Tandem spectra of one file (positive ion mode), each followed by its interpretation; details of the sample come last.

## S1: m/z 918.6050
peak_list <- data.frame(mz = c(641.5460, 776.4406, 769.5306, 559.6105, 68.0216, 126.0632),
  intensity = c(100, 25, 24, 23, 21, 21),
  annotation = c("C42H73O4+", NA, NA, NA, NA, NA))
Interpretation: Level 4: C48H89NO13P+.

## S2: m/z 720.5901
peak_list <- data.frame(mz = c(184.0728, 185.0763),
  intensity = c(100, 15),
  annotation = c("C5H15NO4P+", NA))
Interpretation: [M+H]+ of PC O-32:0, C40H82NO7P.

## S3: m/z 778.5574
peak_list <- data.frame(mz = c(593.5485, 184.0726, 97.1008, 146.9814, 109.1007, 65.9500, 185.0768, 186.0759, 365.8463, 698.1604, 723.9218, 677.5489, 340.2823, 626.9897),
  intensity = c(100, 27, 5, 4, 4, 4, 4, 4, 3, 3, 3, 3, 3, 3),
  annotation = c("C38H73O4+", "C5H15NO4P+", "C7H13+", NA, "C8H13+", NA, NA, NA, NA, NA, NA, NA, NA, NA))
Interpretation: [M+H]+ of PS 35:0, C41H80NO10P.

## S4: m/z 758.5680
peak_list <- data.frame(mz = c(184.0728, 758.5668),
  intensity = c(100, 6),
  annotation = c("C5H15NO4P+", "precursor"))
Interpretation: Likely formula C42H80NO8P ([M+H]+, ion C42H81NO8P+).

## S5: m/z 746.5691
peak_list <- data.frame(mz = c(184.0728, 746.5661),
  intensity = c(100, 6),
  annotation = c("C5H15NO4P+", "precursor"))
Interpretation: [M+H]+ of PC 33:1, C41H80NO8P.

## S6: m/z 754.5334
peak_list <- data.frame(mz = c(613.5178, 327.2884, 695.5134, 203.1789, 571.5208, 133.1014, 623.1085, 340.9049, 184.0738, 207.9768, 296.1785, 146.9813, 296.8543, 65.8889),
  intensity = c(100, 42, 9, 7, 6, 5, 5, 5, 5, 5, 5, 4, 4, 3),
  annotation = c("C40H69O4+", "C20H39O3+", NA, "C15H23+", "C35H72O3P+", "C10H13+", NA, NA, NA, NA, NA, NA, NA, NA))
Interpretation: Composition C42H77NO8P+; not identified further.

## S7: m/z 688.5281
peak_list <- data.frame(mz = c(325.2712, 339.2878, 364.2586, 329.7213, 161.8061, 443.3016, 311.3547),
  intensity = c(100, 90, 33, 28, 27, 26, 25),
  annotation = c("C20H37O3+", "C21H39O3+", "C18H39NO4P+", NA, NA, NA, NA))
Interpretation: Composition C38H75NO7P+; not identified further. Likely class: Glycerophospholipids.

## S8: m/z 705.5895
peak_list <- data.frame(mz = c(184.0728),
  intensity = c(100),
  annotation = c("C5H15NO4P+"))
Interpretation: Likely formula C39H81N2O6P ([M+H]+, ion C39H82N2O6P+).

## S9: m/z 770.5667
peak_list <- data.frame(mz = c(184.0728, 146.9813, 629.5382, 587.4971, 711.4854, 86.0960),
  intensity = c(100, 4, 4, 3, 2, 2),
  annotation = c(NA, "C2H5NaO4P+", NA, NA, NA, NA))
Interpretation: Composition C41H82NNaO8P+; not identified further. This ion alone may not settle the call.

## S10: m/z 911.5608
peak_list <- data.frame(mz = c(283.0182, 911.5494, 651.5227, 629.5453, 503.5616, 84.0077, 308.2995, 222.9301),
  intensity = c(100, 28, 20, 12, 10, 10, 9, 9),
  annotation = c("C6H13NaO9P+", "precursor", NA, "C39H74NaO4+", NA, NA, NA, NA))
Interpretation: [M+Na]+ of PI 38:3, C47H85O13P.

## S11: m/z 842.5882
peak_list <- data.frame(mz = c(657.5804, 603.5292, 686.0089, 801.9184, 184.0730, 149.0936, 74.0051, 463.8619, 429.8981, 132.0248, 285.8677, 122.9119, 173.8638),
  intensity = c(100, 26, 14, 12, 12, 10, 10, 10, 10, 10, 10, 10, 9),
  annotation = c("C43H77O4+", NA, NA, NA, NA, NA, NA, NA, NA, NA, NA, NA, NA))
Interpretation: Level 3: PS 40:3 | C46H84NO10P | [M+H]+.

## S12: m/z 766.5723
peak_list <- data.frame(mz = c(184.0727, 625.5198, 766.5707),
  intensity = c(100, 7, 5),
  annotation = c("C5H15NO4P+", "C41H69O4+", "precursor"))
Interpretation: Composition C44H81NO7P+; not identified further.

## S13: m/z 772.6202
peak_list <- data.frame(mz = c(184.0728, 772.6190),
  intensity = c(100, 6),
  annotation = c("C5H15NO4P+", "precursor"))
Interpretation: Likely formula C44H86NO7P ([M+H]+, ion C44H87NO7P+).

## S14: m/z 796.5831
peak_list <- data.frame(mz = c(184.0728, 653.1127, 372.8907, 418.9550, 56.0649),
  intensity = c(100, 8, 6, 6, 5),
  annotation = c("C5H15NO4P+", NA, NA, NA, NA))
Interpretation: Composition C45H83NO8P+; not identified further.

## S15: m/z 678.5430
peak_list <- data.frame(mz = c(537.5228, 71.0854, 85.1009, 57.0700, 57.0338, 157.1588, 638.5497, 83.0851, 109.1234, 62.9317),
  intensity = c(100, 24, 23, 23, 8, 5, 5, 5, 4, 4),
  annotation = c("C35H69O3+", "C5H11+", "C6H13+", "C4H9+", "C3H5O+", "C10H21O+", NA, "C6H11+", NA, NA))
Interpretation: Composition C37H77NO7P+; not identified further. Likely class: Glycerophospholipids.

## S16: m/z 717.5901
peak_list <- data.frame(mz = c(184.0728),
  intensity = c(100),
  annotation = c("C5H15NO4P+"))
Interpretation: Likely formula C40H81N2O6P ([M+H]+, ion C40H82N2O6P+). Likely class: Sphingolipids.

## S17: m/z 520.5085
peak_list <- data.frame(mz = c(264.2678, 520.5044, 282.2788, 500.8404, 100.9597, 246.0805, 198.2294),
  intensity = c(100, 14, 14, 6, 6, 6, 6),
  annotation = c("C18H34N+", "precursor", "C18H36NO+", NA, NA, NA, NA))
Interpretation: Composition C34H66NO2+; not identified further.

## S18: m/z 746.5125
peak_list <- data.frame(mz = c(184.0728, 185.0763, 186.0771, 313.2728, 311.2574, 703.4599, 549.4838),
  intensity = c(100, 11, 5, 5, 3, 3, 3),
  annotation = c(NA, NA, NA, "C19H37O3+", NA, NA, NA))
Interpretation: Composition C41H74NNaO7P+; not identified further. Likely class: Glycerophospholipids. This ion alone may not settle the call.

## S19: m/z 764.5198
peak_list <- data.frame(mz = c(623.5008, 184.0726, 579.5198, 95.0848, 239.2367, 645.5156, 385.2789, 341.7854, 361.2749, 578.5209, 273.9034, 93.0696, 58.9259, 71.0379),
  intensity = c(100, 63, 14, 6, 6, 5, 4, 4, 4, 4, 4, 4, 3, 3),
  annotation = c("C41H67O4+", "C5H15NO4P+", NA, "C7H11+", "C16H31O+", NA, NA, NA, NA, NA, NA, NA, NA, NA))
Interpretation: Composition C43H75NO8P+; not identified further.

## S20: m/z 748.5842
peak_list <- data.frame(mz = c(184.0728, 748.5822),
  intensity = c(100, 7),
  annotation = c("C5H15NO4P+", "precursor"))
Interpretation: [M+H]+ of PC 33:0, C41H82NO8P.

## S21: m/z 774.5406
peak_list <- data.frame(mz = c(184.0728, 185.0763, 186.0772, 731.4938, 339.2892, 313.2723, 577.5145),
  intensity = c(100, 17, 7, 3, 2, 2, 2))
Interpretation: Composition C43H78NNaO7P+; not identified further. This ion alone may not settle the call.

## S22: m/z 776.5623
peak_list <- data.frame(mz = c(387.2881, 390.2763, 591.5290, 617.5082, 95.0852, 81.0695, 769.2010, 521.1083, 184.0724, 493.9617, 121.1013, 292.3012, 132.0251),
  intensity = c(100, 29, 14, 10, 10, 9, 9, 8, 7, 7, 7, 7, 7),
  annotation = c("C25H39O3+", NA, NA, NA, "C7H11+", "C6H9+", NA, NA, "C5H15NO4P+", NA, NA, NA, NA))
Interpretation: [M+H]+ of C45H78NO7P. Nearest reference: PE O-40:7; the fit is partial. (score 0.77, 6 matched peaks).

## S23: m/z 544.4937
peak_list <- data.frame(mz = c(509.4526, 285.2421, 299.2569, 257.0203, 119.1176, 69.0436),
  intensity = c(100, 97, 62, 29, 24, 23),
  annotation = c("C32H61O4+ loss of H2O + NH3", "C17H33O3+", "C18H35O3+", NA, NA, NA))
Interpretation: Lipid: DG 14:0_15:0 (C32H62O5, [M+NH4]+).

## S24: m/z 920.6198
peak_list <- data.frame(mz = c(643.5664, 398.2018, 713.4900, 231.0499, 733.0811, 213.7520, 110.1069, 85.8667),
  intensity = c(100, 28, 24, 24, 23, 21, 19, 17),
  annotation = c(NA, NA, NA, "C9H11O7+", NA, NA, NA, NA))
Interpretation: Precursor ion composition C48H91NO13P+; no structure assigned.

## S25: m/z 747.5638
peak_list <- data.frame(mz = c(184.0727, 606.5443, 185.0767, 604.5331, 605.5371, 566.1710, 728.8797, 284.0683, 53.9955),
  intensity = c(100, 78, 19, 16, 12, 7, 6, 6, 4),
  annotation = c("C5H15NO4P+", "C38H72NO4+", NA, NA, "C34H74N2O4P+", NA, NA, "C12H15NO5P+", NA))
Interpretation: Composition C40H80N2O8P+; not identified further. This ion alone may not settle the call.

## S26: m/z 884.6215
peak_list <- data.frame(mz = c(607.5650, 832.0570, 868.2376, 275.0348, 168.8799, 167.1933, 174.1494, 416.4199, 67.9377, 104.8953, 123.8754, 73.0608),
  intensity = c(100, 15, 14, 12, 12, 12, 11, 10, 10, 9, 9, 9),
  annotation = c("C39H75O4+", NA, NA, NA, NA, NA, NA, NA, NA, NA, NA, NA))
Interpretation: Composition C45H91NO13P+; not identified further.

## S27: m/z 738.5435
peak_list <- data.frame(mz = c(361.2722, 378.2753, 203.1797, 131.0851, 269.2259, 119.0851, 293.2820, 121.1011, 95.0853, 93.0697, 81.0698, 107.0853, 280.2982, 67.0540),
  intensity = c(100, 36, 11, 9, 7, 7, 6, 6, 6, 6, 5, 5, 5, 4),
  annotation = c("C23H37O3+", "C19H41NO4P+", "C15H23+", "C10H11+", "C20H29+", "C9H11+", "C20H37O+", "C9H13+", "C7H11+", "C7H9+", "C6H9+", "C8H11+", "C19H38N+", "C5H7+"))
Interpretation: Composition C42H77NO7P+; not identified further.

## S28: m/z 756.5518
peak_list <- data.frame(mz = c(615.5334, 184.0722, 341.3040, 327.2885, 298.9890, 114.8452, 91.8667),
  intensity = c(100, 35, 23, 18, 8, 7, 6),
  annotation = c("C40H71O4+", "C5H15NO4P+", "C21H41O3+", "C20H39O3+", NA, NA, NA))
Interpretation: Composition C42H79NO8P+; not identified further.

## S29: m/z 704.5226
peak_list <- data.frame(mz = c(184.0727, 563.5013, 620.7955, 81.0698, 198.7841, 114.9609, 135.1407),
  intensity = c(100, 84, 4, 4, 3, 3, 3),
  annotation = c("C5H15NO4P+", "C36H67O4+", NA, NA, NA, NA, NA))
Interpretation: Composition C38H75NO8P+; not identified further.

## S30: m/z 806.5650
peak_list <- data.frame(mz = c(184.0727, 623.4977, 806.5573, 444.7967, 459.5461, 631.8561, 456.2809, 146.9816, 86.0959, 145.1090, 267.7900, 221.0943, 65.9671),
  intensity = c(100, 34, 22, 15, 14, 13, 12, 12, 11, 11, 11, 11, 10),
  annotation = c(NA, NA, "precursor", NA, NA, NA, NA, "C2H5NaO4P+", "C5H12N+", NA, NA, NA, NA))
Interpretation: Composition C44H82NNaO8P+; not identified further. This ion alone may not settle the call.

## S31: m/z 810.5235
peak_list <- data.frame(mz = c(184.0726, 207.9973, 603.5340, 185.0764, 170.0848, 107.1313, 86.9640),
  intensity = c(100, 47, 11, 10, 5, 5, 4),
  annotation = c(NA, "C3H8NNaO6P+", "C39H71O4+", NA, NA, NA, NA))
Interpretation: Composition C42H78NNaO10P+; not identified further. This ion alone may not settle the call.

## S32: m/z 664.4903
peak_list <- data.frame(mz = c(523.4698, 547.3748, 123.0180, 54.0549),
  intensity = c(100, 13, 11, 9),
  annotation = c("C33H63O4+", "C29H56O7P+", NA, NA))
Interpretation: Composition C35H71NO8P+; not identified further.

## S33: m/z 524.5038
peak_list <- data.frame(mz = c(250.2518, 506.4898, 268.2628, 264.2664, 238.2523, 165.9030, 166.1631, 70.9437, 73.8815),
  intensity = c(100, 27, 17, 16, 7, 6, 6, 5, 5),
  annotation = c("C17H32N+", "C33H64NO2+ loss of H2O", "C17H34NO+", NA, "C16H32N+", NA, NA, NA, NA))
Interpretation: Likely formula C33H65NO3 ([M+H]+, ion C33H66NO3+). Likely class: Sphingolipids.

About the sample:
Source: Homo sapiens
Acquired on: Thermo Q Exactive Orbitrap
Material: prostate cancer cells
Strain: CWR22res
Genotype: THEM6 overexpression
Extract: butanol-methanol 1:1
Sample metadata: chromatography: Reversed phase; Acquity CSH C18 (100 x 2.1mm, 1.7um); condition: CWR22res_T6_OE
Dataset: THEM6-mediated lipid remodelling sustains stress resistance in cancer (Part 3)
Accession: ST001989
